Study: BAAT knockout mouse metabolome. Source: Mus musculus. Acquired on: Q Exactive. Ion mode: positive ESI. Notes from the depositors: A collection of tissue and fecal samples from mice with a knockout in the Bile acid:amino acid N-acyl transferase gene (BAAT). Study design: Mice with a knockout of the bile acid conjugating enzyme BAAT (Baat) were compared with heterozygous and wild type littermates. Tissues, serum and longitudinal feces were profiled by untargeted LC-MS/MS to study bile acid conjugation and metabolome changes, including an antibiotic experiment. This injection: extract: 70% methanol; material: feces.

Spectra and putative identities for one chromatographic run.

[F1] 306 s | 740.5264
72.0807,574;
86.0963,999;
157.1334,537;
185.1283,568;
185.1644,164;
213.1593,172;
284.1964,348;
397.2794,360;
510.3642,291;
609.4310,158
Ion C37H70N7O8+, likely [M+H]+ of C37H69N7O8; structure open.
Assigned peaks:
72.0807: C4H10N+
86.0963: C5H12N+
157.1334: C8H17N2O+
185.1283: C9H17N2O2+
185.1644: C10H21N2O+
213.1593: C11H21N2O2+
284.1964: C14H26N3O3+
510.3642: C26H48N5O5+
609.4310: C31H57N6O6+

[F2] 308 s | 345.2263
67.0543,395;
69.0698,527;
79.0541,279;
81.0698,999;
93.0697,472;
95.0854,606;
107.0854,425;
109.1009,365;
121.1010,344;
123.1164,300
Level 4: C18H32O6 | [M+H]+.
Assigned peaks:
67.0543: C5H7+
69.0698: C5H9+
79.0541: C6H7+
81.0698: C6H9+
93.0697: C7H9+
95.0854: C7H11+
107.0854: C8H11+
109.1009: C8H13+
121.1010: C9H13+
123.1164: C9H15+

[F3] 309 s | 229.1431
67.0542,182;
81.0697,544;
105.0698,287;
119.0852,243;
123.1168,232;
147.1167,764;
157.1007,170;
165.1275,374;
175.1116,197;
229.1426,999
Level 3: C12H20O4 | [M+H]+ | FA 12:2;O2 or isomer. The places of the oxygens and of any double bond are not determined.
Assigned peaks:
67.0542: C5H7+
81.0697: C6H9+
105.0698: C8H9+
119.0852: C9H11+
123.1168: C9H15+
147.1167: C11H15+ (loss of CH6O4)
157.1007: C12H13+ (loss of H8O4)
165.1275: C11H17O+ (loss of CH2O2 + H2O)
175.1116: C12H15O+ (loss of 3 H2O)
229.1426: C12H21O4+ precursor

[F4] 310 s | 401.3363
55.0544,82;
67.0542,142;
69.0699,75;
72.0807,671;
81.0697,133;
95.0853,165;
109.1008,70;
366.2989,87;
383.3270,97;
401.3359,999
Ion C22H45N2O4+, likely [M+H]+ of C22H44N2O4; structure open.
Assigned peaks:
55.0544: C4H7+
67.0542: C5H7+
69.0699: C5H9+
72.0807: C4H10N+
81.0697: C6H9+
95.0853: C7H11+
109.1008: C8H13+
366.2989: C22H40NO3+ (loss of H2O + NH3)
383.3270: C22H43N2O3+ (loss of H2O)
401.3359: C22H45N2O4+ precursor

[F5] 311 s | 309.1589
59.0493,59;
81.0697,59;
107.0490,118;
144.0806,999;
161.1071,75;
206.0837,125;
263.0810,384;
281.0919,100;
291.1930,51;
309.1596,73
Ion C19H21N2O2+, likely [M+H]+ of C19H20N2O2; structure open.
Structure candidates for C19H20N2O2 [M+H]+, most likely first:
3-(4-hydroxyphenyl)-N-[2-(1H-indol-3-yl)ethyl]propanamide, O=C(CCc1ccc(O)cc1)NCCc1c[nH]c2ccccc12 (in silico) (0.17)
something else (0.83)
Assigned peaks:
59.0493: C3H7O+
81.0697: C6H9+
107.0490: C7H7O+
144.0806: C10H10N+
161.1071: C10H13N2+
206.0837: C14H10N2+•
309.1596: C19H21N2O2+ precursor

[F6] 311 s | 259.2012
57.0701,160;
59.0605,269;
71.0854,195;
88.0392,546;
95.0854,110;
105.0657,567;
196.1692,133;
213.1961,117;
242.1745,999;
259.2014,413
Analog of Asn-C10:0 (CCCCCCCCCC(=O)NC(CC(N)=O)C(=O)O); mass difference -27.9949, -CO. So [M+H]+ of C13H26N2O3. The link is tentative.
Assigned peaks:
57.0701: C4H9+
59.0605: C2H7N2+
71.0854: C5H11+
88.0392: C3H6NO2+
95.0854: C7H11+
105.0657: C3H9N2O2+
242.1745: C13H24NO3+ (loss of NH3)
259.2014: C13H27N2O3+ precursor

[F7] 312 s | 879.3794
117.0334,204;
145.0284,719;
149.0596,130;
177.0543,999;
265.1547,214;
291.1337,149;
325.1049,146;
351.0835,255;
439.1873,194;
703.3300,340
Ion C48H55N4O12+, likely [M+H]+ of C48H54N4O12; structure open.
Structure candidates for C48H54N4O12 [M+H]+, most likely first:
COc1cc(C=CC(=O)NCCCCNC(=O)C=Cc2cc(OC)c3c(c2)C(C(=O)NCCCCNC(=O)C=Cc2ccc(O)c(OC)c2)C(c2ccc(O)c(OC)c2)O3)ccc1O (in silico) (0.14)
something else (0.86)
Assigned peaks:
117.0334: C8H5O+
145.0284: C9H5O2+
149.0596: C9H9O2+
177.0543: C10H9O3+
265.1547: C14H21N2O3+
291.1337: C15H19N2O4+
325.1049: C17H15N3O4+•
351.0835: C18H13N3O5+•
439.1873: C24H27N2O6+

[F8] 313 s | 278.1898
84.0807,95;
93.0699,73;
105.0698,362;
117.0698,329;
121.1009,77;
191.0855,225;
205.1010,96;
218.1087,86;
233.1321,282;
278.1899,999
[M+H]+ of C20H23N. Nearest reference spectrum Amitriptyline, CN(C)CCC=C1c2ccccc2CCc2ccccc21; the fit is partial, so an isomer is as likely.
Assigned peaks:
84.0807: C5H10N+
105.0698: C8H9+
117.0698: C9H9+
191.0855: C15H11+ (loss of C5H13N)
205.1010: C16H13+ (loss of C4H11N)
218.1087: C17H14+•
233.1321: C18H17+ (loss of C2H7N)
278.1899: C20H24N+ precursor

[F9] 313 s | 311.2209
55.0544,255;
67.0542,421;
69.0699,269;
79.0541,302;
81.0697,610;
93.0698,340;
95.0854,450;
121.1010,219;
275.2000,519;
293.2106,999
The ion is C18H31O4+. Likely class: Fatty Acyls.
Assigned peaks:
55.0544: C4H7+
67.0542: C5H7+
69.0699: C5H9+
79.0541: C6H7+
81.0697: C6H9+
93.0698: C7H9+
95.0854: C7H11+
121.1010: C9H13+
275.2000: C18H27O2+ (loss of 2 H2O)
293.2106: C18H29O3+ (loss of H2O)

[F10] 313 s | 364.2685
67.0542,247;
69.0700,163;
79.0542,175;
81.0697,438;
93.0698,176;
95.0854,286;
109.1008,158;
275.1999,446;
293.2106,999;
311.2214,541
Ion C18H38NO6+, likely [M+NH4]+ of C18H34O6; structure open.
Structure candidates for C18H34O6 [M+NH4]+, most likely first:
Phloionic acid, O=C(O)CCCCCCCC(O)C(O)CCCCCCCC(=O)O (0.46)
something else (0.54)
Assigned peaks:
67.0542: C5H7+
69.0700: C5H9+
79.0542: C6H7+
81.0697: C6H9+
93.0698: C7H9+
95.0854: C7H11+
109.1008: C8H13+
275.1999: C18H27O2+ (loss of H11NO4)
293.2106: C18H29O3+ (loss of H9NO3)
311.2214: C18H31O4+ (loss of 2 H2O + NH3)

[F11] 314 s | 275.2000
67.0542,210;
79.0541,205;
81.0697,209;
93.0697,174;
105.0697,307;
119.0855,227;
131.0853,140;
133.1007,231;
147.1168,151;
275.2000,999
The ion is C18H27O2+. May be an in-source fragment.
Assigned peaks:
67.0542: C5H7+
79.0541: C6H7+
81.0697: C6H9+
93.0697: C7H9+
105.0697: C8H9+
119.0855: C9H11+
131.0853: C10H11+
133.1007: C10H13+
147.1168: C11H15+
275.2000: C18H27O2+ precursor

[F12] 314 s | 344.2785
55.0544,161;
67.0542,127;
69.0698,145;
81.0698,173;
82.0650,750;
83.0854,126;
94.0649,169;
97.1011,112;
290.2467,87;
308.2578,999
The ion is C19H38NO4+.
Assigned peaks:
55.0544: C4H7+
67.0542: C5H7+
69.0698: C5H9+
81.0698: C6H9+
82.0650: C5H8N+
83.0854: C6H11+
94.0649: C6H8N+
97.1011: C7H13+
290.2467: C19H32NO+ (loss of 3 H2O)
308.2578: C19H34NO2+ (loss of 2 H2O)
